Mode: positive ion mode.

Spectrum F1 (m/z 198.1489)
85.0650:52 [C5H9O+ (C6H11NO lost)]
88.1121:95 [C5H14N+ (C6H6O2 lost)]
98.0601:37
107.0853:32
108.0887:37
110.0601:79 [C6H8NO+ (C5H12O lost)]
124.0759:69 [C7H10NO+ (C4H10O lost)]
126.9555:35
135.1171:34
138.0550:59
138.0908:66 [C8H12NO+ (C3H8O lost)]
152.0708:36
152.1063:67 [C9H14NO+ (C2H6O lost)]
152.1435:47 [C10H18N+ (CH2O2 lost)]
156.0658:51
166.0499:48
166.0863:100
170.1541:999 [C10H20NO+ (CO lost)]
180.1017:72
180.1127:33
180.1378:65 [C11H18NO+ (H2O lost)]
181.0855:48
198.1488:330 [C11H20NO2+ precursor]
Assignment: Ion formula C11H20NO2+; adduct and structure open. tR 839 s.

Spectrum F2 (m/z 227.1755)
83.0857:42 [C6H11+ (C6H12N2O2 lost)]
100.1121:999 [C6H14N+ (C6H9NO2 lost)]
209.1650:316 [C12H21N2O+ (H2O lost)]
227.1756:517 [C12H23N2O2+ precursor]
Assignment: Ion formula C12H23N2O2+; adduct and structure open. tR 839 s.

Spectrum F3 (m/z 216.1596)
85.0649:54 [C5H9O+ (C6H13NO2 lost)]
88.1122:125 [C5H14N+ (C6H8O3 lost)]
100.0757:32
111.0442:35
114.0914:66 [C6H12NO+ (C5H10O2 lost)]
128.0707:33
153.0912:39
156.1383:85 [C9H18NO+ (C2H4O2 lost)]
170.1541:999 [C10H20NO+ (CH2O2 lost)]
171.1577:149
181.0866:73
184.1333:144 [C10H18NO2+ (CH4O lost)]
198.1490:902 [C11H20NO2+ (H2O lost)]
199.0962:58
199.1525:301
Assignment: Likely formula C11H21NO3 ([M+H]+, ion C11H22NO3+). Class: Fatty Acyls. tR 842 s.
Possible structures for C11H21NO3 [M+H]+ (probability): 6-oxo-6-(pentylamino)hexanoic acid, CCCCCNC(=O)CCCCC(=O)O, p=14%; 6-(3-methylbutylamino)-6-oxohexanoic acid, CC(C)CCNC(=O)CCCCC(=O)O, p=6%; 6-(2-methylbutylamino)-6-oxohexanoic acid, CCC(C)CNC(=O)CCCCC(=O)O, p=4%; other, p=76%

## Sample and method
Source given for the study: environmental samples
Acquired on: Q Exactive
Study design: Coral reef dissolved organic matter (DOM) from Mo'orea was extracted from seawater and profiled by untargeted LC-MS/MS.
Setting: coral reef, Mo'orea
Method: Q Exactive LC-MS/MS, PPL extract
Material: seawater DOM (PPL extract)
Dataset: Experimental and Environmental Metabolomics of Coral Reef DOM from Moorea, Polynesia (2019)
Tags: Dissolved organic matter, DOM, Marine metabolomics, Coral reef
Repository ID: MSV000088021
